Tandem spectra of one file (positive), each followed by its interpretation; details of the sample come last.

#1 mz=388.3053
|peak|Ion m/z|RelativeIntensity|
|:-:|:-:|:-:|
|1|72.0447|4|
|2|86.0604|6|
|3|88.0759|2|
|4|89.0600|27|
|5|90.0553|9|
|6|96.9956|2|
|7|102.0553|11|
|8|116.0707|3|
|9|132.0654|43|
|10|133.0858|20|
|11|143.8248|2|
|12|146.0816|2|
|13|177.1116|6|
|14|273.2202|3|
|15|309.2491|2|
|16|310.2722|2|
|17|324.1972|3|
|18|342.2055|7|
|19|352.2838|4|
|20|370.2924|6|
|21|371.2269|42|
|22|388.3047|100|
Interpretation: Ion formula C21H42NO5+; adduct and structure open. It comes off at 13.9 min.
Peaks:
  m/z 388.3047 precursor
  m/z 352.2838 C21H38NO3+
  m/z 273.2202 C19H29O+
  m/z 146.0816 C6H12NO3+
  m/z 132.0654 C5H10NO3+
  m/z 116.0707 C5H10NO2+
  m/z 102.0553 C4H8NO2+
  m/z 90.0553 C3H8NO2+
  m/z 88.0759 C4H10NO+
  m/z 86.0604 C4H8NO+
  m/z 72.0447 C3H6NO+

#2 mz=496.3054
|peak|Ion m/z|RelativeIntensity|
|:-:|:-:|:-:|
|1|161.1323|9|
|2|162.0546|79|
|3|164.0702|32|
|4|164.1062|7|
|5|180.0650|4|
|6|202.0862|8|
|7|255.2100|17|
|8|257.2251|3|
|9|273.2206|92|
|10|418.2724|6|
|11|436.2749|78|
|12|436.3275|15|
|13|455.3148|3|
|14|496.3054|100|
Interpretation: Unknown. It comes off at 14.0 min.

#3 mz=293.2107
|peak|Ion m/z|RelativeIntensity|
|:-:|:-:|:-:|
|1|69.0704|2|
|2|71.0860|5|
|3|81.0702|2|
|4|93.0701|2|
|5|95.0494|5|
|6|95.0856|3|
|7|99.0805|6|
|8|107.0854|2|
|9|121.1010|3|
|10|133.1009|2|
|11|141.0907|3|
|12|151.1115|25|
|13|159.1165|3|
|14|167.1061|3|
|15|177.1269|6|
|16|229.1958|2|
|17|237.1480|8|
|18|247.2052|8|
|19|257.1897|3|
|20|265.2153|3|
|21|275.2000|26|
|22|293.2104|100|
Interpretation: Ion formula C18H29O3+; adduct and structure open. It comes off at 14.1 min.
Peaks:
  m/z 293.2104 precursor
  m/z 275.2000 C18H27O2+
  m/z 265.2153 C17H29O2+
  m/z 257.1897 C18H25O+
  m/z 247.2052 C17H27O+
  m/z 237.1480 C14H21O3+
  m/z 177.1269 C12H17O+
  m/z 167.1061 C10H15O2+
  m/z 159.1165 C12H15+
  m/z 151.1115 C10H15O+
  m/z 141.0907 C8H13O2+
  m/z 133.1009 C10H13+
  m/z 121.1010 C9H13+
  m/z 107.0854 C8H11+
  m/z 99.0805 C6H11O+
  m/z 95.0856 C7H11+
  m/z 95.0494 C6H7O+
  m/z 93.0701 C7H9+
  m/z 81.0702 C6H9+
  m/z 71.0860 C5H11+
  m/z 69.0704 C5H9+

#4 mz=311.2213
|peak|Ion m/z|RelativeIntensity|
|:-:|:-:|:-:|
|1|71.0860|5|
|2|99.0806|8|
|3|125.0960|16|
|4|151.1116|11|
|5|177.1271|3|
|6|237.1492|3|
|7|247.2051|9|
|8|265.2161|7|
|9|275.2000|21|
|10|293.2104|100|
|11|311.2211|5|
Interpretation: Ion C18H31O4+, likely [M+H]+ of C18H30O4; structure open. It comes off at 14.1 min.
Peaks:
  m/z 311.2211 precursor
  m/z 293.2104 C18H29O3+
  m/z 275.2000 C18H27O2+
  m/z 265.2161 C17H29O2+
  m/z 247.2051 C17H27O+
  m/z 151.1116 C10H15O+
  m/z 125.0960 C8H13O+
  m/z 99.0806 C6H11O+
  m/z 71.0860 C5H11+

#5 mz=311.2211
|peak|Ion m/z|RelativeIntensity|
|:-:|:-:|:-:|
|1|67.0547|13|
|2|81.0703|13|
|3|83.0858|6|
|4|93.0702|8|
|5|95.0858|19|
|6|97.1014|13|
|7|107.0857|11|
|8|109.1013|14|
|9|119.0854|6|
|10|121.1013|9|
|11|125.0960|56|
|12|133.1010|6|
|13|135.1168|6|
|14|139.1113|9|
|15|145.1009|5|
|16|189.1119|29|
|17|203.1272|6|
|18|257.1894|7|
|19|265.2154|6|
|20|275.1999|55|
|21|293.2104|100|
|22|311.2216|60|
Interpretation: Ion formula C18H31O4+; adduct and structure open. Likely class: Fatty Acyls. It comes off at 14.3 min.
Peaks:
  m/z 311.2216 precursor
  m/z 293.2104 C18H29O3+
  m/z 275.1999 C18H27O2+
  m/z 265.2154 C17H29O2+
  m/z 257.1894 C18H25O+
  m/z 203.1272 C10H19O4+
  m/z 189.1119 C9H17O4+
  m/z 145.1009 C11H13+
  m/z 139.1113 C9H15O+
  m/z 135.1168 C10H15+
  m/z 133.1010 C10H13+
  m/z 125.0960 C8H13O+
  m/z 121.1013 C9H13+
  m/z 119.0854 C9H11+
  m/z 109.1013 C8H13+
  m/z 107.0857 C8H11+
  m/z 97.1014 C7H13+
  m/z 95.0858 C7H11+
  m/z 93.0702 C7H9+
  m/z 83.0858 C6H11+
  m/z 81.0703 C6H9+
  m/z 67.0547 C5H7+

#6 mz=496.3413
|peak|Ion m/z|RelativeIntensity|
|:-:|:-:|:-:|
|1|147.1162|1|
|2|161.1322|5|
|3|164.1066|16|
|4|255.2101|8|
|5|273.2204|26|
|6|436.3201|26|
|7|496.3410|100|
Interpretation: Ion C31H46NO4+, likely [M+H]+ of C31H45NO4; structure open. Likely class: Steroids and steroid derivatives. It comes off at 14.3 min.
Peaks:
  m/z 496.3410 precursor
  m/z 436.3201 C29H42NO2+
  m/z 273.2204 C19H29O+
  m/z 255.2101 C19H27+
  m/z 164.1066 C10H14NO+
  m/z 161.1322 C12H17+
  m/z 147.1162 C11H15+

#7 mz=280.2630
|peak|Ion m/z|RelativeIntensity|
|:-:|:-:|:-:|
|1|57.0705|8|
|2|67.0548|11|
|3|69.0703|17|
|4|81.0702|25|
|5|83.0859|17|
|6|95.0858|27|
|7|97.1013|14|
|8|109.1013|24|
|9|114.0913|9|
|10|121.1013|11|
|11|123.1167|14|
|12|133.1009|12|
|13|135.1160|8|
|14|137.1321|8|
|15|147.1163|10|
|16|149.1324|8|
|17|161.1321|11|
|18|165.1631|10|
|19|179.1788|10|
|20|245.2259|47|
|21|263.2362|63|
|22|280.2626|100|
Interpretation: Ion formula C18H34NO+; adduct and structure open. It comes off at 14.4 min.
Peaks:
  m/z 280.2626 precursor
  m/z 263.2362 C18H31O+
  m/z 245.2259 C18H29+
  m/z 179.1788 C13H23+
  m/z 165.1631 C12H21+
  m/z 149.1324 C11H17+
  m/z 147.1163 C11H15+
  m/z 137.1321 C10H17+
  m/z 135.1160 C10H15+
  m/z 133.1009 C10H13+
  m/z 123.1167 C9H15+
  m/z 121.1013 C9H13+
  m/z 114.0913 C6H12NO+
  m/z 109.1013 C8H13+
  m/z 97.1013 C7H13+
  m/z 95.0858 C7H11+
  m/z 83.0859 C6H11+
  m/z 81.0702 C6H9+
  m/z 69.0703 C5H9+
  m/z 67.0548 C5H7+
  m/z 57.0705 C4H9+

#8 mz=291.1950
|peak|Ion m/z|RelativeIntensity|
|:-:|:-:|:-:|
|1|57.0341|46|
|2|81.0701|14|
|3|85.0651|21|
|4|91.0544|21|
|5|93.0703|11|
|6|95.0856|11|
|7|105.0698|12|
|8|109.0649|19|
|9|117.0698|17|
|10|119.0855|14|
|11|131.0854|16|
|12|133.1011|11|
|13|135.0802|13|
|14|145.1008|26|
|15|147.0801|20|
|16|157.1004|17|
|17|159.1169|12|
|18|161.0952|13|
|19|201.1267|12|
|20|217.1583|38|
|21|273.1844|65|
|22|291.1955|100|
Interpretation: Ion formula C18H27O3+; adduct and structure open. It comes off at 14.4 min.
Peaks:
  m/z 291.1955 precursor
  m/z 273.1844 C18H25O2+
  m/z 217.1583 C15H21O+
  m/z 201.1267 C14H17O+
  m/z 161.0952 C11H13O+
  m/z 159.1169 C12H15+
  m/z 157.1004 C12H13+
  m/z 147.0801 C10H11O+
  m/z 145.1008 C11H13+
  m/z 135.0802 C9H11O+
  m/z 133.1011 C10H13+
  m/z 131.0854 C10H11+
  m/z 119.0855 C9H11+
  m/z 117.0698 C9H9+
  m/z 109.0649 C7H9O+
  m/z 105.0698 C8H9+
  m/z 95.0856 C7H11+
  m/z 93.0703 C7H9+
  m/z 91.0544 C7H7+
  m/z 85.0651 C5H9O+
  m/z 81.0701 C6H9+
  m/z 57.0341 C3H5O+

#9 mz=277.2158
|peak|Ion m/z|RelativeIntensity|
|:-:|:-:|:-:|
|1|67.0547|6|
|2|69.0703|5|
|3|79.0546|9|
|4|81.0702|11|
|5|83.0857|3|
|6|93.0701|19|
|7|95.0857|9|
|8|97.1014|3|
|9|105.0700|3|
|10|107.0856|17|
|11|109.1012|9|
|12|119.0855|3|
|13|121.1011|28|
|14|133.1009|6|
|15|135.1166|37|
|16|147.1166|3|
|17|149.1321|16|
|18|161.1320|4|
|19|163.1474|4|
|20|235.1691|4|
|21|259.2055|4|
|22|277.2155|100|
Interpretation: Ion formula C18H29O2+; adduct and structure open. It comes off at 14.5 min.
Peaks:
  m/z 277.2155 precursor
  m/z 259.2055 C18H27O+
  m/z 235.1691 C15H23O2+
  m/z 163.1474 C12H19+
  m/z 161.1320 C12H17+
  m/z 149.1321 C11H17+
  m/z 147.1166 C11H15+
  m/z 135.1166 C10H15+
  m/z 133.1009 C10H13+
  m/z 121.1011 C9H13+
  m/z 119.0855 C9H11+
  m/z 109.1012 C8H13+
  m/z 107.0856 C8H11+
  m/z 105.0700 C8H9+
  m/z 97.1014 C7H13+
  m/z 95.0857 C7H11+
  m/z 93.0701 C7H9+
  m/z 83.0857 C6H11+
  m/z 81.0702 C6H9+
  m/z 79.0546 C6H7+
  m/z 69.0703 C5H9+
  m/z 67.0547 C5H7+

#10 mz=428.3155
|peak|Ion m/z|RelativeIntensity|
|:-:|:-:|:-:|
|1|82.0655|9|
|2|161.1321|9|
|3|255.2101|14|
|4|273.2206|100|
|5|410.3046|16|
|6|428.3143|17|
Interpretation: Ion formula C27H42NO3+; adduct and structure open. It comes off at 14.5 min.
Peaks:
  m/z 428.3143 precursor
  m/z 410.3046 C27H40NO2+
  m/z 273.2206 C19H29O+
  m/z 255.2101 C19H27+
  m/z 161.1321 C12H17+
  m/z 82.0655 C5H8N+

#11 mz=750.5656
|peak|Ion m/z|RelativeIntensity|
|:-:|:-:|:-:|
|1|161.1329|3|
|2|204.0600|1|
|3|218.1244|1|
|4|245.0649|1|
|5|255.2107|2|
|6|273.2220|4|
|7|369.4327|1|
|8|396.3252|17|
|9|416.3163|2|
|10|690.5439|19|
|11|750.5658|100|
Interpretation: No confident match or formula. It comes off at 14.5 min.

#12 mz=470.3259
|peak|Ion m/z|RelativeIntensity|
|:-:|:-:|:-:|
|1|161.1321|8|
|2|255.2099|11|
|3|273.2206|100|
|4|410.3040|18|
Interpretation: Ion C29H44NO4+, likely [M+H]+ of C29H43NO4; structure open. Likely class: Steroids and steroid derivatives. It comes off at 14.6 min.
Peaks:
  m/z 410.3040 C27H40NO2+
  m/z 273.2206 C19H29O+
  m/z 255.2099 C19H27+
  m/z 161.1321 C12H17+
Ranked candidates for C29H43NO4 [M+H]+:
  CC(=O)OC1CC2C3CCC4CC(O)CCC4(C)C3CCC2(C)C1C(C)c1ncc(C)cc1O (in silico), p=0.17
  CC(=O)OC1CC2C3CC=C4CC(O)CCC4(C)C3CCC2(C)C1C(C)C1=NCC(C)C(=O)C1, p=0.05
  other, p=0.78

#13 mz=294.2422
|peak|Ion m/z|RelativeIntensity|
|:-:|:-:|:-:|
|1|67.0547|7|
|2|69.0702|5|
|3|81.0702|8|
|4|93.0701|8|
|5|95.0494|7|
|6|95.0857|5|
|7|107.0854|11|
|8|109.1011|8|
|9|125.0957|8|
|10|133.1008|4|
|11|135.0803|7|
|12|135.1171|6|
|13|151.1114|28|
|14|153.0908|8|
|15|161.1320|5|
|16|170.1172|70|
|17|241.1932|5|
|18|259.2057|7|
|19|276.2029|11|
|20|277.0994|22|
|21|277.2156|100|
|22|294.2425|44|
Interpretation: Ion formula C18H32NO2+; adduct and structure open. It comes off at 14.6 min.
Peaks:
  m/z 294.2425 precursor
  m/z 277.2156 C18H29O2+
  m/z 259.2057 C18H27O+
  m/z 170.1172 C9H16NO2+
  m/z 161.1320 C12H17+
  m/z 153.0908 C9H13O2+
  m/z 151.1114 C10H15O+
  m/z 135.1171 C10H15+
  m/z 135.0803 C9H11O+
  m/z 133.1008 C10H13+
  m/z 125.0957 C8H13O+
  m/z 109.1011 C8H13+
  m/z 107.0854 C8H11+
  m/z 95.0857 C7H11+
  m/z 95.0494 C6H7O+
  m/z 93.0701 C7H9+
  m/z 81.0702 C6H9+
  m/z 69.0702 C5H9+
  m/z 67.0547 C5H7+

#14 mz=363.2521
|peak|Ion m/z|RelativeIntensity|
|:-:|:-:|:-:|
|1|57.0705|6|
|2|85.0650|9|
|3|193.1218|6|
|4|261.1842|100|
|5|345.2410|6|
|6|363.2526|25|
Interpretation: Ion formula C22H35O4+; adduct and structure open. It comes off at 14.7 min.
Peaks:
  m/z 363.2526 precursor
  m/z 345.2410 C22H33O3+
  m/z 261.1842 C17H25O2+
  m/z 193.1218 C12H17O2+
  m/z 85.0650 C5H9O+
  m/z 57.0705 C4H9+

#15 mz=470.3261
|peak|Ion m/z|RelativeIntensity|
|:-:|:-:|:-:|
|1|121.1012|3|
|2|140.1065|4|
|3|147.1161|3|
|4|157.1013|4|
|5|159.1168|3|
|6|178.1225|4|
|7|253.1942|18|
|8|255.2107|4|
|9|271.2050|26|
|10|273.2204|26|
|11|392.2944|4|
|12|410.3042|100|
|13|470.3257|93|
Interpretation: Ion formula C29H44NO4+; adduct and structure open. Likely class: Steroids and steroid derivatives. It comes off at 14.8 min.
Peaks:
  m/z 470.3257 precursor
  m/z 410.3042 C27H40NO2+
  m/z 392.2944 C27H38NO+
  m/z 273.2204 C19H29O+
  m/z 271.2050 C19H27O+
  m/z 255.2107 C19H27+
  m/z 253.1942 C19H25+
  m/z 157.1013 C12H13+

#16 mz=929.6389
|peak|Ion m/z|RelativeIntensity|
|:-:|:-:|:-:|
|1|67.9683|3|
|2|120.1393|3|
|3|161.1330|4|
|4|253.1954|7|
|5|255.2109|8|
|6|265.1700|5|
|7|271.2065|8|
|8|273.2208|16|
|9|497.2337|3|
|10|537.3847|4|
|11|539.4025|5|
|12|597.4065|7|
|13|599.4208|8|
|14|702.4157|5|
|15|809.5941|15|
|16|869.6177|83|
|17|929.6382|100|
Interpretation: Unassigned. It comes off at 14.8 min.

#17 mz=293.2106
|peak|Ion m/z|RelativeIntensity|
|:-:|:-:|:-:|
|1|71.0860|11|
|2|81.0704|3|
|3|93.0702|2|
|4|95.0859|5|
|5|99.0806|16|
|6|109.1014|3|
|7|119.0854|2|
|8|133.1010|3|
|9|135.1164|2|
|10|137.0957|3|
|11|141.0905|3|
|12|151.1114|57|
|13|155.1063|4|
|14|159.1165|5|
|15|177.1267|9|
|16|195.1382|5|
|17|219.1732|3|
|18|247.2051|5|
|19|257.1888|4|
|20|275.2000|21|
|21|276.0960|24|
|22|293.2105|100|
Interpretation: Ion formula C18H29O3+; adduct and structure open. It comes off at 14.8 min.
Peaks:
  m/z 293.2105 precursor
  m/z 275.2000 C18H27O2+
  m/z 257.1888 C18H25O+
  m/z 247.2051 C17H27O+
  m/z 219.1732 C15H23O+
  m/z 195.1382 C12H19O2+
  m/z 177.1267 C12H17O+
  m/z 159.1165 C12H15+
  m/z 155.1063 C9H15O2+
  m/z 151.1114 C10H15O+
  m/z 141.0905 C8H13O2+
  m/z 137.0957 C9H13O+
  m/z 135.1164 C10H15+
  m/z 133.1010 C10H13+
  m/z 109.1014 C8H13+
  m/z 99.0806 C6H11O+
  m/z 95.0859 C7H11+
  m/z 93.0702 C7H9+
  m/z 81.0704 C6H9+
  m/z 71.0860 C5H11+

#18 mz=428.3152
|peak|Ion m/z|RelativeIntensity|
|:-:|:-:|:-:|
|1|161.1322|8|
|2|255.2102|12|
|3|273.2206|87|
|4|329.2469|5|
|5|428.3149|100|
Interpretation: Ion formula C27H42NO3+; adduct and structure open. Likely class: Steroids and steroid derivatives. May be an in-source fragment. It comes off at 14.8 min.
Peaks:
  m/z 428.3149 precursor
  m/z 329.2469 C22H33O2+
  m/z 273.2206 C19H29O+
  m/z 255.2102 C19H27+
  m/z 161.1322 C12H17+

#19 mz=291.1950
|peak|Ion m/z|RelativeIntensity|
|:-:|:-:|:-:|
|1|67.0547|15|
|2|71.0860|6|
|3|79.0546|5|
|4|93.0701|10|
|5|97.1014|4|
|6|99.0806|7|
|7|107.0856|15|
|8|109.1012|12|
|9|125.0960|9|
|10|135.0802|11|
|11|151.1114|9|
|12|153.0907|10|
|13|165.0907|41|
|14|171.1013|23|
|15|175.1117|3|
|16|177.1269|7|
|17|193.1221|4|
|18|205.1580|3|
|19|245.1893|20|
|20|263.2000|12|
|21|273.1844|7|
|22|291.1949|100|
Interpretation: Ion formula C18H27O3+; adduct and structure open. It comes off at 15.0 min.
Peaks:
  m/z 291.1949 precursor
  m/z 273.1844 C18H25O2+
  m/z 263.2000 C17H27O2+
  m/z 245.1893 C17H25O+
  m/z 205.1580 C14H21O+
  m/z 193.1221 C12H17O2+
  m/z 177.1269 C12H17O+
  m/z 175.1117 C12H15O+
  m/z 171.1013 C9H15O3+
  m/z 165.0907 C10H13O2+
  m/z 153.0907 C9H13O2+
  m/z 151.1114 C10H15O+
  m/z 135.0802 C9H11O+
  m/z 125.0960 C8H13O+
  m/z 109.1012 C8H13+
  m/z 107.0856 C8H11+
  m/z 99.0806 C6H11O+
  m/z 97.1014 C7H13+
  m/z 93.0701 C7H9+
  m/z 79.0546 C6H7+
  m/z 71.0860 C5H11+
  m/z 67.0547 C5H7+

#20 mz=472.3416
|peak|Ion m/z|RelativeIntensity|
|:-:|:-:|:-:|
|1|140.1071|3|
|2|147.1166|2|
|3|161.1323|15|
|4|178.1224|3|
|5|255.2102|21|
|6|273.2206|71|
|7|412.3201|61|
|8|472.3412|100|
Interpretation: Ion formula C29H46NO4+; adduct and structure open. Likely class: Steroids and steroid derivatives. It comes off at 15.0 min.
Peaks:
  m/z 472.3412 precursor
  m/z 412.3201 C27H42NO2+
  m/z 273.2206 C19H29O+
  m/z 255.2102 C19H27+
  m/z 178.1224 C11H16NO+
  m/z 161.1323 C12H17+
  m/z 140.1071 C8H14NO+

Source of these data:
Sample origin: Solanum pseudoquina
Instrument: Q Exactive Plus
Preparation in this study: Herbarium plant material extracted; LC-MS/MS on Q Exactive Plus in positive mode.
Method: positive mode, Q Exactive Plus
Material: herbarium plant specimen
Data set: RFA Herbarium Solanum samples 2018
Keywords: Solanum, Herbarium
